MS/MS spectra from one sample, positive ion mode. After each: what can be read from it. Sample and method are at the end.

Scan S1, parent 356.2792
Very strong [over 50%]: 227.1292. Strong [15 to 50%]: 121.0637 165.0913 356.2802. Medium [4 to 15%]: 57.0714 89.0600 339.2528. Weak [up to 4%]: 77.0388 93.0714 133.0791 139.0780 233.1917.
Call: Ion formula C20H38NO4+; adduct and structure open. Likely class: Benzene and substituted derivatives. Confidence 1.00. It comes off at 1.1 min.
Annotated peaks: 356.2802 C20H38NO4+ precursor; 339.2528 C20H35O4+; 227.1292 C12H19O4+; 165.0913 C10H13O2+

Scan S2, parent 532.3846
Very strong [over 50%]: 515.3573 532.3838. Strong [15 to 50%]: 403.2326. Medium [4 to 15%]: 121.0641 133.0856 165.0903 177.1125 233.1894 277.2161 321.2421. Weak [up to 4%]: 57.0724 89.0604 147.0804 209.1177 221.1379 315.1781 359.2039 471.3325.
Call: Ion C28H54NO8+, likely [M+NH4]+ of C28H50O8; structure open. Likely class: Benzene and substituted derivatives. Confidence 0.99. It comes off at 1.3 min.
Candidates for C28H50O8 [M+NH4]+, with the chance of each: CC(C)(C)CC(C)(C)c1ccc(OCCOCCOCCOCCOCCOCCOCCO)cc1 57%; CCCCCC(C)(C)c1ccc(OCCOCCOCCOCCOCCOCCOCCO)cc1 3%; something else 40%
Annotated peaks: 532.3838 C28H54NO8+ precursor; 515.3573 C28H51O8+; 403.2326 C20H35O8+; 277.2161 C18H29O2+; 233.1894 C16H25O+; 209.1177 C12H17O3+; 165.0903 C10H13O2+; 121.0641 C8H9O+

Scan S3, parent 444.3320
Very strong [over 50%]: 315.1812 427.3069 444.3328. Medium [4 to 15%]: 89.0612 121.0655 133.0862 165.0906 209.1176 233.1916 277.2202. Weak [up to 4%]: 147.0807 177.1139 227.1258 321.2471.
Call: Ion C24H46NO6+, likely [M+NH4]+ of C24H42O6; structure open. Likely class: Benzene and substituted derivatives. Confidence 0.98. It comes off at 1.4 min.
Candidates for C24H42O6 [M+NH4]+, with the chance of each: CC(C)(C)CC(C)(C)c1ccc(OCCOCCOCCOCCOCCO)cc1 54%; CCCCCC(C)(C)c1ccc(OCCOCCOCCOCCOCCO)cc1 5%; something else 41%
Annotated peaks: 444.3328 C24H46NO6+ precursor; 427.3069 C24H43O6+; 315.1812 C16H27O6+; 209.1176 C12H17O3+; 165.0906 C10H13O2+; 121.0655 C8H9O+

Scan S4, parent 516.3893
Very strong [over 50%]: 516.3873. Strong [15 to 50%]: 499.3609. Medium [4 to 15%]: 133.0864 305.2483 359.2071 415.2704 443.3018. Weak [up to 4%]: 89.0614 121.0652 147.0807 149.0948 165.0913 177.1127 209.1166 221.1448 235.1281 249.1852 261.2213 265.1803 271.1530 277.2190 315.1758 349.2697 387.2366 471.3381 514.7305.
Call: Ion C28H54NO7+, likely [M+NH4]+ of C28H50O7; structure open. Likely class: Benzene and substituted derivatives. Confidence 0.93. It comes off at 1.7 min.
Candidates for C28H50O7 [M+NH4]+, with the chance of each: CCCCCCCCCCc1ccc(OCCOCCOCCOCCOCCOCCO)cc1 8%; CCCCCCCC(C)(C)c1ccc(OCCOCCOCCOCCOCCOCCO)cc1 (in silico) 3%; something else 89%
Annotated peaks: 516.3873 C28H54NO7+ precursor; 499.3609 C28H51O7+; 443.3018 C24H43O7+; 415.2704 C22H39O7+; 387.2366 C20H35O7+; 359.2071 C18H31O7+; 261.2213 C18H29O+; 249.1852 C16H25O2+; 209.1166 C12H17O3+; 165.0913 C10H13O2+; 121.0652 C8H9O+

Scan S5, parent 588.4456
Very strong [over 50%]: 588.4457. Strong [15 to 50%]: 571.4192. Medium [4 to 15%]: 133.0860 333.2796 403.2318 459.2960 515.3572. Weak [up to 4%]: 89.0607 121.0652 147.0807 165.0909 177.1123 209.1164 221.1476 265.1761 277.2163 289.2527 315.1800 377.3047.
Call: Ion C32H62NO8+, likely [M+NH4]+ of C32H58O8; structure open. Likely class: Benzene and substituted derivatives. Confidence 0.97. It comes off at 2.1 min.
Annotated peaks: 588.4457 C32H62NO8+ precursor; 571.4192 C32H59O8+; 515.3572 C28H51O8+; 459.2960 C24H43O8+; 403.2318 C20H35O8+; 289.2527 C20H33O+; 209.1164 C12H17O3+; 165.0909 C10H13O2+; 121.0652 C8H9O+

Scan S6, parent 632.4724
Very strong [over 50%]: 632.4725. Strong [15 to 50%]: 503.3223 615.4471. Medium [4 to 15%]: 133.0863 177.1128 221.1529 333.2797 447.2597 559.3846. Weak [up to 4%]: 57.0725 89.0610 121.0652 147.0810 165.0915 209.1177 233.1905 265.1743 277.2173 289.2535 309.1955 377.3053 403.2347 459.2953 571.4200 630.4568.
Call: Tentative composition C34H66NO9+. Likely class: Benzene and substituted derivatives. Confidence 0.69. It comes off at 2.1 min.
Candidates for C34H62O9 [M+NH4]+, with the chance of each: CC(C)(C)CC(C)(C)c1ccc(OCCOCCOCCOCCOCCOCCOCCOCCO)c(C(C)(C)C)c1 (in silico) 10%; CC(C)(C)c1ccc(OCCOCCOCCOCCOCCOCCOCCOCCO)c(C(C)(C)C)c1C(C)(C)C 7%; CC(C)(C)c1cc(C(C)(C)C)c(OCCOCCOCCOCCOCCOCCOCCOCCO)c(C(C)(C)C)c1 (in silico) 3%; something else 80%
Annotated peaks: 632.4725 C34H66NO9+ precursor; 615.4471 C34H63O9+; 559.3846 C30H55O9+; 503.3223 C26H47O9+; 447.2597 C22H39O9+; 333.2797 C22H37O2+; 289.2535 C20H33O+; 221.1529 C14H21O2+; 165.0915 C10H13O2+

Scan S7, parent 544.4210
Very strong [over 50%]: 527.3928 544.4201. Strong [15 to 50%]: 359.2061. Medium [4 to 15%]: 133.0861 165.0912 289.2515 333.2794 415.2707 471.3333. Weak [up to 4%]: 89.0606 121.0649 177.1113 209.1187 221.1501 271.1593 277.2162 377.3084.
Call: Ion C30H58NO7+, likely [M+NH4]+ of C30H54O7; structure open. Likely class: Benzene and substituted derivatives. Confidence 0.94. It comes off at 2.1 min.
Candidates for C30H54O7 [M+NH4]+, with the chance of each: CC(C)(C)CC(C)(C)c1ccc(OCCOCCOCCOCCOCCOCCO)c(C(C)(C)C)c1 (in silico) 11%; something else 89%
Annotated peaks: 544.4201 C30H58NO7+ precursor; 527.3928 C30H55O7+; 471.3333 C26H47O7+; 415.2707 C22H39O7+; 359.2061 C18H31O7+; 289.2515 C20H33O+; 165.0912 C10H13O2+; 121.0649 C8H9O+

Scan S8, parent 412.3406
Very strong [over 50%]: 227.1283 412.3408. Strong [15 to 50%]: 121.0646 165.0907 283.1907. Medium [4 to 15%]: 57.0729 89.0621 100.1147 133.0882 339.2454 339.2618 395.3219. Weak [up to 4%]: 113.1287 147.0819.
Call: Ion C24H46NO4+, likely [M+NH4]+ of C24H42O4; structure open. Confidence 0.94. It comes off at 2.3 min.
Candidates for C24H42O4 [M+NH4]+, with the chance of each: 2-[2-(2-dodecoxyethoxy)ethoxy]ethoxybenzene, CCCCCCCCCCCCOCCOCCOCCOc1ccccc1 26%; something else 74%
Annotated peaks: 412.3408 C24H46NO4+ precursor; 283.1907 C16H27O4+; 227.1283 C12H19O4+; 165.0907 C10H13O2+; 121.0646 C8H9O+

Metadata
Sample metadata: method: positive mode; run type: pooled QC
Data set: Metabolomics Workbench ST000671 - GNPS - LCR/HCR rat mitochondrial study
